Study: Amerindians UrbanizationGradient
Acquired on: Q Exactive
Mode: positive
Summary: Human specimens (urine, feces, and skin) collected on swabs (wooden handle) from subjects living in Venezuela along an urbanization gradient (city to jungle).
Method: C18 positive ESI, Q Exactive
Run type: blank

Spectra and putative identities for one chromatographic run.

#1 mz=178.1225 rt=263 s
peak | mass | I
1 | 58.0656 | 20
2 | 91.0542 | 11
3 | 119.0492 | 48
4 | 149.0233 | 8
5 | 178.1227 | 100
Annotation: Composition C11H16NO+; not identified further. Class: Benzene and substituted derivatives.
Possible structures for C11H16NO [M]+ (probability): (3-formylphenyl)methyl-trimethylazanium, C[N+](C)(C)Cc1cccc(C=O)c1: 31%; (2-formylphenyl)methyl-trimethylazanium, C[N+](C)(C)Cc1ccccc1C=O: 27%; trimethyl(phenacyl)azanium, C[N+](C)(C)CC(=O)c1ccccc1: 16%; (4-formylphenyl)methyl-trimethylazanium, C[N+](C)(C)Cc1ccc(C=O)cc1: 4%; something else: 22%
Peak assignments: m/z 178.1227 precursor; m/z 119.0492 C8H7O+; m/z 91.0542 C7H7+; m/z 58.0656 C3H8N+

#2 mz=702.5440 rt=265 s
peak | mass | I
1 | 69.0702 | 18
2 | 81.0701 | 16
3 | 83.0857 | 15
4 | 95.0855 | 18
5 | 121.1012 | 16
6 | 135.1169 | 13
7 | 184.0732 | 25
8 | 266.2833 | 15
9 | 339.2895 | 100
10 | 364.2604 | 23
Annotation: Lipid PE O-34:2 (C39H76NO7P, [M+H]+); chains and positions are not fixed.
Peak assignments: m/z 364.2604 C18H39NO4P+; m/z 339.2895 C21H39O3+; m/z 266.2833 C18H36N+; m/z 184.0732 C5H15NO4P+; m/z 135.1169 C10H15+; m/z 121.1012 C9H13+; m/z 95.0855 C7H11+; m/z 83.0857 C6H11+; m/z 81.0701 C6H9+; m/z 69.0702 C5H9+

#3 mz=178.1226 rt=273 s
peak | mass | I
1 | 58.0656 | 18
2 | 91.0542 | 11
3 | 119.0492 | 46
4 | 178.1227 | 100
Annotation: Composition C11H16NO+; not identified further. Class: Benzene and substituted derivatives.
Possible structures for C11H16NO [M]+ (probability): (3-formylphenyl)methyl-trimethylazanium, C[N+](C)(C)Cc1cccc(C=O)c1: 31%; (2-formylphenyl)methyl-trimethylazanium, C[N+](C)(C)Cc1ccccc1C=O: 27%; trimethyl(phenacyl)azanium, C[N+](C)(C)CC(=O)c1ccccc1: 16%; (4-formylphenyl)methyl-trimethylazanium, C[N+](C)(C)Cc1ccc(C=O)cc1: 4%; something else: 22%
Peak assignments: m/z 178.1227 precursor; m/z 119.0492 C8H7O+; m/z 91.0542 C7H7+; m/z 58.0656 C3H8N+

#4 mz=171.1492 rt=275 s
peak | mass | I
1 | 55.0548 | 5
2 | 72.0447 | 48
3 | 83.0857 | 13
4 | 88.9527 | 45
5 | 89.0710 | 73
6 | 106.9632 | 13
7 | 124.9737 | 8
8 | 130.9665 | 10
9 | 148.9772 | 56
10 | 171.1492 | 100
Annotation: Composition C9H19N2O+; not identified further.
Possible structures for C9H18N2O [M+H]+ (probability): 3-Cyclohexyl-1,1-dimethylurea, CN(C)C(=O)NC1CCCCC1: 37%; something else: 63%
Peak assignments: m/z 171.1492 precursor; m/z 89.0710 C3H9N2O+; m/z 83.0857 C6H11+; m/z 72.0447 C3H6NO+; m/z 55.0548 C4H7+

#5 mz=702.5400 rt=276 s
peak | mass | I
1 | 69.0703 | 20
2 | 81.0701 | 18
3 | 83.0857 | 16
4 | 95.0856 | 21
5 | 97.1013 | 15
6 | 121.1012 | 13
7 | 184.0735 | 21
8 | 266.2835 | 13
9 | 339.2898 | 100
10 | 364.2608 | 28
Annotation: Composition C39H77NO7P+; not identified further.
Peak assignments: m/z 364.2608 C18H39NO4P+; m/z 339.2898 C21H39O3+; m/z 266.2835 C18H36N+; m/z 184.0735 C5H15NO4P+; m/z 121.1012 C9H13+; m/z 97.1013 C7H13+; m/z 95.0856 C7H11+; m/z 83.0857 C6H11+; m/z 81.0701 C6H9+; m/z 69.0703 C5H9+

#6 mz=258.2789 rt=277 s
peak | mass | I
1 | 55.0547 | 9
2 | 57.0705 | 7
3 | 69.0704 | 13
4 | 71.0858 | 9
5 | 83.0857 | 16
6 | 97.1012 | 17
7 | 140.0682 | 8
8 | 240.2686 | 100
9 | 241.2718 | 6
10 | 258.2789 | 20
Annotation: C16H36NO+; most likely C16H35NO as [M+H]+. No structure assigned.
Possible structures for C16H35NO [M+H]+ (probability): 1-aminohexadecan-2-ol, CCCCCCCCCCCCCCC(O)CN: 22%; CCCCCCCCCCCCC(O)CCCN (in silico): 3%; something else: 75%
Peak assignments: m/z 258.2789 precursor; m/z 240.2686 C16H34N+; m/z 97.1012 C7H13+; m/z 83.0857 C6H11+; m/z 71.0858 C5H11+; m/z 69.0704 C5H9+; m/z 57.0705 C4H9+; m/z 55.0547 C4H7+

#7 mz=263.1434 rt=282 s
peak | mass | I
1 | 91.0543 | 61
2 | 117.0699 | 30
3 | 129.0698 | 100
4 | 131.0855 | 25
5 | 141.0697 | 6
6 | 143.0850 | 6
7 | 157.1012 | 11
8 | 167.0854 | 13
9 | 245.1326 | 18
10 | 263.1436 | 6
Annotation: Composition C19H19O+; not identified further.
Peak assignments: m/z 263.1436 precursor; m/z 245.1326 C19H17+; m/z 167.0854 C13H11+; m/z 157.1012 C12H13+; m/z 143.0850 C11H11+; m/z 141.0697 C11H9+; m/z 131.0855 C10H11+; m/z 129.0698 C10H9+; m/z 117.0699 C9H9+; m/z 91.0543 C7H7+

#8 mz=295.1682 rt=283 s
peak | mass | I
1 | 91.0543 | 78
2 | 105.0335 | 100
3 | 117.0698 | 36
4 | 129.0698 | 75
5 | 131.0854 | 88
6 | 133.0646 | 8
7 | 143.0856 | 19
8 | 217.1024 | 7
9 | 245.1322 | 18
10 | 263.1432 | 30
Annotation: Composition C20H23O2+; not identified further.
Peak assignments: m/z 263.1432 C19H19O+; m/z 245.1322 C19H17+; m/z 217.1024 C17H13+; m/z 143.0856 C11H11+; m/z 133.0646 C9H9O+; m/z 131.0854 C10H11+; m/z 129.0698 C10H9+; m/z 117.0698 C9H9+; m/z 105.0335 C7H5O+; m/z 91.0543 C7H7+

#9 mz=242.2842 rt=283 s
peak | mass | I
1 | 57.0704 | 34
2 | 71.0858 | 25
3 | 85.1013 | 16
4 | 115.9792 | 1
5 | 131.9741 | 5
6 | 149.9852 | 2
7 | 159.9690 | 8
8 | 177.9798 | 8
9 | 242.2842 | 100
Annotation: Composition C16H36N+; not identified further.
Peak assignments: m/z 242.2842 precursor; m/z 85.1013 C6H13+; m/z 71.0858 C5H11+; m/z 57.0704 C4H9+

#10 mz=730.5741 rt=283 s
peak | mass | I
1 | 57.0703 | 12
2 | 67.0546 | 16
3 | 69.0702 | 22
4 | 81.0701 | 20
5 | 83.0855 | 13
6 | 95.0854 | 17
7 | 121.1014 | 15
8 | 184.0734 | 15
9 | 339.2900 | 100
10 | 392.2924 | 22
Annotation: Composition C41H81NO7P+; not identified further.
Peak assignments: m/z 339.2900 C21H39O3+; m/z 184.0734 C5H15NO4P+; m/z 121.1014 C9H13+; m/z 95.0854 C7H11+; m/z 83.0855 C6H11+; m/z 81.0701 C6H9+; m/z 69.0702 C5H9+; m/z 67.0546 C5H7+; m/z 57.0703 C4H9+

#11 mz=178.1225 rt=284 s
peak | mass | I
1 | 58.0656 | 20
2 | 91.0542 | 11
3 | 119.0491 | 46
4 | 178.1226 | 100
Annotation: Composition C11H16NO+; not identified further.
Possible structures for C11H16NO [M]+ (probability): (3-formylphenyl)methyl-trimethylazanium, C[N+](C)(C)Cc1cccc(C=O)c1: 31%; (2-formylphenyl)methyl-trimethylazanium, C[N+](C)(C)Cc1ccccc1C=O: 27%; trimethyl(phenacyl)azanium, C[N+](C)(C)CC(=O)c1ccccc1: 16%; (4-formylphenyl)methyl-trimethylazanium, C[N+](C)(C)Cc1ccc(C=O)cc1: 4%; something else: 22%
Peak assignments: m/z 178.1226 precursor; m/z 119.0491 C8H7O+; m/z 91.0542 C7H7+; m/z 58.0656 C3H8N+

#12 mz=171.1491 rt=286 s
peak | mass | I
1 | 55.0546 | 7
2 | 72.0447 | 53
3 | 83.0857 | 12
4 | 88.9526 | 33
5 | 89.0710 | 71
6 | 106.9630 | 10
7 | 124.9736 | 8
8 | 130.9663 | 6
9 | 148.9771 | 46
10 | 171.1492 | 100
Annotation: Composition C9H19N2O+; not identified further.
Possible structures for C9H18N2O [M+H]+ (probability): 3-Cyclohexyl-1,1-dimethylurea, CN(C)C(=O)NC1CCCCC1: 37%; something else: 63%
Peak assignments: m/z 171.1492 precursor; m/z 89.0710 C3H9N2O+; m/z 83.0857 C6H11+; m/z 72.0447 C3H6NO+; m/z 55.0546 C4H7+

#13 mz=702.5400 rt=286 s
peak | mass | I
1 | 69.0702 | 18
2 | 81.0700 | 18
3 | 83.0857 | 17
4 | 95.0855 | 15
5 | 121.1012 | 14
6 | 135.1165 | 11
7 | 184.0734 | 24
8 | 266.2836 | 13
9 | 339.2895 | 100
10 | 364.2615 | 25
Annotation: Composition C39H77NO7P+; not identified further. Class: Glycerophospholipids.
Peak assignments: m/z 339.2895 C21H39O3+; m/z 266.2836 C18H36N+; m/z 184.0734 C5H15NO4P+; m/z 135.1165 C10H15+; m/z 121.1012 C9H13+; m/z 95.0855 C7H11+; m/z 83.0857 C6H11+; m/z 81.0700 C6H9+; m/z 69.0702 C5H9+

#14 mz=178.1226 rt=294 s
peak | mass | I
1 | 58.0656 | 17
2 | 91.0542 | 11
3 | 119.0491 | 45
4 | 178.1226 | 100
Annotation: Composition C11H16NO+; not identified further. Class: Benzene and substituted derivatives.
Possible structures for C11H16NO [M]+ (probability): (3-formylphenyl)methyl-trimethylazanium, C[N+](C)(C)Cc1cccc(C=O)c1: 31%; (2-formylphenyl)methyl-trimethylazanium, C[N+](C)(C)Cc1ccccc1C=O: 27%; trimethyl(phenacyl)azanium, C[N+](C)(C)CC(=O)c1ccccc1: 16%; (4-formylphenyl)methyl-trimethylazanium, C[N+](C)(C)Cc1ccc(C=O)cc1: 4%; something else: 22%
Peak assignments: m/z 178.1226 precursor; m/z 119.0491 C8H7O+; m/z 91.0542 C7H7+; m/z 58.0656 C3H8N+

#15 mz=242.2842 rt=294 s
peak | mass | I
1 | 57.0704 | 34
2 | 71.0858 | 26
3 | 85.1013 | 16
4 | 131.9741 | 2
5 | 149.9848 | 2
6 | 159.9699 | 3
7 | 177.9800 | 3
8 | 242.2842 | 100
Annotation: Composition C16H36N+; not identified further. Class: Organonitrogen compounds.
Peak assignments: m/z 242.2842 precursor; m/z 85.1013 C6H13+; m/z 71.0858 C5H11+; m/z 57.0704 C4H9+

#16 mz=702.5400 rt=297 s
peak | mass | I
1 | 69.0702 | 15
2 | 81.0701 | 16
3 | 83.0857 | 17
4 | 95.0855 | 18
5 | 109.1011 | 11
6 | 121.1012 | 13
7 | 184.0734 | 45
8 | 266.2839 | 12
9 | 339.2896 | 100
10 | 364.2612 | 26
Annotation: Composition C39H77NO7P+; not identified further.
Peak assignments: m/z 339.2896 C21H39O3+; m/z 266.2839 C18H36N+; m/z 184.0734 C5H15NO4P+; m/z 121.1012 C9H13+; m/z 109.1011 C8H13+; m/z 95.0855 C7H11+; m/z 83.0857 C6H11+; m/z 81.0701 C6H9+; m/z 69.0702 C5H9+

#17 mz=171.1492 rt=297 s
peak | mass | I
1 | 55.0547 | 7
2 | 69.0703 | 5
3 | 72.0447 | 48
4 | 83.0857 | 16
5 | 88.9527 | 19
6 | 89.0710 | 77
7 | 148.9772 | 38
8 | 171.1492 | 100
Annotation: Composition C9H19N2O+; not identified further.
Possible structures for C9H18N2O [M+H]+ (probability): 3-Cyclohexyl-1,1-dimethylurea, CN(C)C(=O)NC1CCCCC1: 37%; something else: 63%
Peak assignments: m/z 171.1492 precursor; m/z 89.0710 C3H9N2O+; m/z 83.0857 C6H11+; m/z 72.0447 C3H6NO+; m/z 69.0703 C5H9+; m/z 55.0547 C4H7+

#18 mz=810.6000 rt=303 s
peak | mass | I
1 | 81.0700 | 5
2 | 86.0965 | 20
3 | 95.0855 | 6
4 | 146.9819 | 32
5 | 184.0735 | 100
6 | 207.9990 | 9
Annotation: C46H85NO8P+; most likely C46H84NO8P as [M+H]+. No structure assigned.
Peak assignments: m/z 184.0735 C5H15NO4P+; m/z 95.0855 C7H11+; m/z 86.0965 C5H12N+; m/z 81.0700 C6H9+

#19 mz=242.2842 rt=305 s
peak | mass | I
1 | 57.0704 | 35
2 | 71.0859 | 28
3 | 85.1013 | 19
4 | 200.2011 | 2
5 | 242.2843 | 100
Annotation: Composition C16H36N+; not identified further.
Peak assignments: m/z 242.2843 precursor; m/z 85.1013 C6H13+; m/z 71.0859 C5H11+; m/z 57.0704 C4H9+

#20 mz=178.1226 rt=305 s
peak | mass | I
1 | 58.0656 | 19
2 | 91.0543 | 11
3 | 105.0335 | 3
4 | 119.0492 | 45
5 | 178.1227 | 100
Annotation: Composition C11H16NO+; not identified further.
Possible structures for C11H16NO [M]+ (probability): (3-formylphenyl)methyl-trimethylazanium, C[N+](C)(C)Cc1cccc(C=O)c1: 31%; (2-formylphenyl)methyl-trimethylazanium, C[N+](C)(C)Cc1ccccc1C=O: 27%; trimethyl(phenacyl)azanium, C[N+](C)(C)CC(=O)c1ccccc1: 16%; (4-formylphenyl)methyl-trimethylazanium, C[N+](C)(C)Cc1ccc(C=O)cc1: 4%; something else: 22%
Peak assignments: m/z 178.1227 precursor; m/z 119.0492 C8H7O+; m/z 105.0335 C7H5O+; m/z 91.0543 C7H7+; m/z 58.0656 C3H8N+

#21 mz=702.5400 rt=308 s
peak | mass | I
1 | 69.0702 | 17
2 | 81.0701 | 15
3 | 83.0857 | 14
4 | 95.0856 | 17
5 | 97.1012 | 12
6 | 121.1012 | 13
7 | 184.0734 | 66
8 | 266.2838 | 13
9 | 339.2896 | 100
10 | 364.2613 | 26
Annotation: Composition C39H77NO7P+; not identified further.
Peak assignments: m/z 339.2896 C21H39O3+; m/z 266.2838 C18H36N+; m/z 184.0734 C5H15NO4P+; m/z 121.1012 C9H13+; m/z 97.1012 C7H13+; m/z 95.0856 C7H11+; m/z 83.0857 C6H11+; m/z 81.0701 C6H9+; m/z 69.0702 C5H9+

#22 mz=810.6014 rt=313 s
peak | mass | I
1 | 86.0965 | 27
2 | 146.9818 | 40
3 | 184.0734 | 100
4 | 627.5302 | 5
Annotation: Composition C44H86NNaO8P+; not identified further. Class: Glycerophospholipids.
Peak assignments: m/z 146.9818 C2H5NaO4P+; m/z 86.0965 C5H12N+

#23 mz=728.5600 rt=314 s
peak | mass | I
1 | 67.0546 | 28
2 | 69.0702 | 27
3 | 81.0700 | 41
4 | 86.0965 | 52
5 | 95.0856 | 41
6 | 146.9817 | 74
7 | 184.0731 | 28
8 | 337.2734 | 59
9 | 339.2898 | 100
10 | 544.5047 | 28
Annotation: Composition C41H79NO7P+; not identified further.
Peak assignments: m/z 339.2898 C21H39O3+; m/z 337.2734 C21H37O3+; m/z 184.0731 C5H15NO4P+; m/z 95.0856 C7H11+; m/z 86.0965 C5H12N+; m/z 81.0700 C6H9+; m/z 69.0702 C5H9+; m/z 67.0546 C5H7+

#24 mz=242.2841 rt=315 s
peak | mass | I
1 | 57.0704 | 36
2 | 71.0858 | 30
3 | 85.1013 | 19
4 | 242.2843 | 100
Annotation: Composition C16H36N+; not identified further.
Peak assignments: m/z 242.2843 precursor; m/z 85.1013 C6H13+; m/z 71.0858 C5H11+; m/z 57.0704 C4H9+

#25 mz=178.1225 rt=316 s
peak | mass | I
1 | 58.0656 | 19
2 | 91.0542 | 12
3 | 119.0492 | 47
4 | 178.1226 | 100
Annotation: Composition C11H16NO+; not identified further. Class: Benzene and substituted derivatives.
Possible structures for C11H16NO [M]+ (probability): (3-formylphenyl)methyl-trimethylazanium, C[N+](C)(C)Cc1cccc(C=O)c1: 31%; (2-formylphenyl)methyl-trimethylazanium, C[N+](C)(C)Cc1ccccc1C=O: 27%; trimethyl(phenacyl)azanium, C[N+](C)(C)CC(=O)c1ccccc1: 16%; (4-formylphenyl)methyl-trimethylazanium, C[N+](C)(C)Cc1ccc(C=O)cc1: 4%; something else: 22%
Peak assignments: m/z 178.1226 precursor; m/z 119.0492 C8H7O+; m/z 91.0542 C7H7+; m/z 58.0656 C3H8N+

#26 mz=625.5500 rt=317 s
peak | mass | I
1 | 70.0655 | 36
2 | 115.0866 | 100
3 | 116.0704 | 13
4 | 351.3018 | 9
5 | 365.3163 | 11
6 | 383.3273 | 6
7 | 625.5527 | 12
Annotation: [M+H]+ of C37H72N2O5. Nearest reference: NAOrn with 2 chains, 32:0 in total; the fit is partial. Sum composition; the individual chains are not resolved.
Peak assignments: m/z 625.5527 precursor; m/z 383.3273 C22H43N2O3+; m/z 365.3163 C22H41N2O2+; m/z 116.0704 C5H10NO2+; m/z 115.0866 C5H11N2O+; m/z 70.0655 C4H8N+

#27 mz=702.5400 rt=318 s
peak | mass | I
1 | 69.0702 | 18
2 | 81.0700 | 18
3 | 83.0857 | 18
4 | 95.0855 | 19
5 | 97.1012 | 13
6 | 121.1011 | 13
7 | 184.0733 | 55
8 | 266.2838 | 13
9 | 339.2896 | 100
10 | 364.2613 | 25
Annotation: Composition C39H77NO7P+; not identified further.
Peak assignments: m/z 339.2896 C21H39O3+; m/z 266.2838 C18H36N+; m/z 184.0733 C5H15NO4P+; m/z 121.1011 C9H13+; m/z 97.1012 C7H13+; m/z 95.0855 C7H11+; m/z 83.0857 C6H11+; m/z 81.0700 C6H9+; m/z 69.0702 C5H9+

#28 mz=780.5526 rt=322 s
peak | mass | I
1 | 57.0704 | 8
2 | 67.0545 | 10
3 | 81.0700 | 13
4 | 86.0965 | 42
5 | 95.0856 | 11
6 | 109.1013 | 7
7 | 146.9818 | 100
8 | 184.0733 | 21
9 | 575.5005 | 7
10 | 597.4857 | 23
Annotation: C42H80NNaO8P+; most likely C42H80NO8P as [M+Na]+. No structure assigned.
Peak assignments: m/z 146.9818 C2H5NaO4P+; m/z 109.1013 C8H13+; m/z 95.0856 C7H11+; m/z 86.0965 C5H12N+; m/z 81.0700 C6H9+; m/z 67.0545 C5H7+; m/z 57.0704 C4H9+

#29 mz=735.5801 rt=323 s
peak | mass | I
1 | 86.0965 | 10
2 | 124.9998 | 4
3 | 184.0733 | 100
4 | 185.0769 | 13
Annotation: Unassigned.

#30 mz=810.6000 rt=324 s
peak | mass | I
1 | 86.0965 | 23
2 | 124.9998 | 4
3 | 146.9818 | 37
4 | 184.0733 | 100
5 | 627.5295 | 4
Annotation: C46H85NO8P+; most likely C46H84NO8P as [M+H]+. No structure assigned.
Peak assignments: m/z 184.0733 C5H15NO4P+; m/z 124.9998 C2H6O4P+; m/z 86.0965 C5H12N+

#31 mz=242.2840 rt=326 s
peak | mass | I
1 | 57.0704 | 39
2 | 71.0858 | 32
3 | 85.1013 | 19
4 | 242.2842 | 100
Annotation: Composition C16H36N+; not identified further.
Peak assignments: m/z 242.2842 precursor; m/z 85.1013 C6H13+; m/z 71.0858 C5H11+; m/z 57.0704 C4H9+

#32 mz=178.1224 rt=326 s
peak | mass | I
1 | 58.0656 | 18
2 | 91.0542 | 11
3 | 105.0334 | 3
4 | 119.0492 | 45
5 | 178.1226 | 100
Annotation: Composition C11H16NO+; not identified further.
Possible structures for C11H16NO [M]+ (probability): (3-formylphenyl)methyl-trimethylazanium, C[N+](C)(C)Cc1cccc(C=O)c1: 31%; (2-formylphenyl)methyl-trimethylazanium, C[N+](C)(C)Cc1ccccc1C=O: 27%; trimethyl(phenacyl)azanium, C[N+](C)(C)CC(=O)c1ccccc1: 16%; (4-formylphenyl)methyl-trimethylazanium, C[N+](C)(C)Cc1ccc(C=O)cc1: 4%; something else: 22%
Peak assignments: m/z 178.1226 precursor; m/z 119.0492 C8H7O+; m/z 105.0334 C7H5O+; m/z 91.0542 C7H7+; m/z 58.0656 C3H8N+

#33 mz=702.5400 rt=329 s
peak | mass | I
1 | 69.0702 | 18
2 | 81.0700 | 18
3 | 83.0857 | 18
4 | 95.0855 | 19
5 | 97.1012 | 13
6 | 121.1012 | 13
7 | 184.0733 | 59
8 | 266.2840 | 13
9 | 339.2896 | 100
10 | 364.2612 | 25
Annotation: Composition C39H77NO7P+; not identified further.
Peak assignments: m/z 339.2896 C21H39O3+; m/z 266.2840 C18H36N+; m/z 184.0733 C5H15NO4P+; m/z 121.1012 C9H13+; m/z 97.1012 C7H13+; m/z 95.0855 C7H11+; m/z 83.0857 C6H11+; m/z 81.0700 C6H9+; m/z 69.0702 C5H9+

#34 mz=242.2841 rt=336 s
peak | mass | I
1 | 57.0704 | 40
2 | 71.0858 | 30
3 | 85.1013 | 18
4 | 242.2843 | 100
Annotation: Composition C16H36N+; not identified further. Class: Organonitrogen compounds.
Peak assignments: m/z 242.2843 precursor; m/z 85.1013 C6H13+; m/z 71.0858 C5H11+; m/z 57.0704 C4H9+

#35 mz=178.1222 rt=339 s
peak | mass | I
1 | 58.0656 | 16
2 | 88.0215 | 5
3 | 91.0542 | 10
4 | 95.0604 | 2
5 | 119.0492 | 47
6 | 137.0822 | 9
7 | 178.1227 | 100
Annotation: Composition C11H16NO+; not identified further.
Possible structures for C11H16NO [M]+ (probability): trimethyl(phenacyl)azanium, C[N+](C)(C)CC(=O)c1ccccc1: 45%; (4-formylphenyl)methyl-trimethylazanium, C[N+](C)(C)Cc1ccc(C=O)cc1: 7%; trimethyl-(2-oxo-1-phenylethyl)azanium, C[N+](C)(C)C(C=O)c1ccccc1: 4%; something else: 44%
Peak assignments: m/z 178.1227 precursor; m/z 119.0492 C8H7O+; m/z 91.0542 C7H7+; m/z 58.0656 C3H8N+

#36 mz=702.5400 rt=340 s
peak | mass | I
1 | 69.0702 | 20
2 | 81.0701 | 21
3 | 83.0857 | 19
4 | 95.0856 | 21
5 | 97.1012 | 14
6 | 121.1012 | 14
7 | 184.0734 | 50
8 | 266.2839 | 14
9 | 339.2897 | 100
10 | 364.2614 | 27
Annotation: Composition C39H77NO7P+; not identified further.
Peak assignments: m/z 339.2897 C21H39O3+; m/z 266.2839 C18H36N+; m/z 184.0734 C5H15NO4P+; m/z 121.1012 C9H13+; m/z 97.1012 C7H13+; m/z 95.0856 C7H11+; m/z 83.0857 C6H11+; m/z 81.0701 C6H9+; m/z 69.0702 C5H9+

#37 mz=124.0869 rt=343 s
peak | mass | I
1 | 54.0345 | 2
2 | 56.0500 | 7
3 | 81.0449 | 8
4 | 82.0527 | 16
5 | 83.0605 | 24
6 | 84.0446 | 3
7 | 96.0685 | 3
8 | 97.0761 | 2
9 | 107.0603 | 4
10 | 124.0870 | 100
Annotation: Composition C6H10N3+; not identified further.
Peak assignments: m/z 124.0870 precursor; m/z 107.0603 C6H7N2+; m/z 97.0761 C5H9N2+; m/z 83.0605 C4H7N2+; m/z 81.0449 C4H5N2+; m/z 56.0500 C3H6N+; m/z 54.0345 C3H4N+

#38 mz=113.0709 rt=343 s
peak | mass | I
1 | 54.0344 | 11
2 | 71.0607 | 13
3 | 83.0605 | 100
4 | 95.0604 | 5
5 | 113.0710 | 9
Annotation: Composition C5H9N2O+; not identified further.
Possible structures for C5H8N2O [M+H]+ (probability): 2H-pyrimidin-1-ylmethanol, OCN1C=CC=NC1: 24%; N#CCCN1COC1 (in silico): 3%; something else: 73%
Peak assignments: m/z 113.0710 precursor; m/z 95.0604 C5H7N2+; m/z 83.0605 C4H7N2+; m/z 71.0607 C3H7N2+; m/z 54.0344 C3H4N+
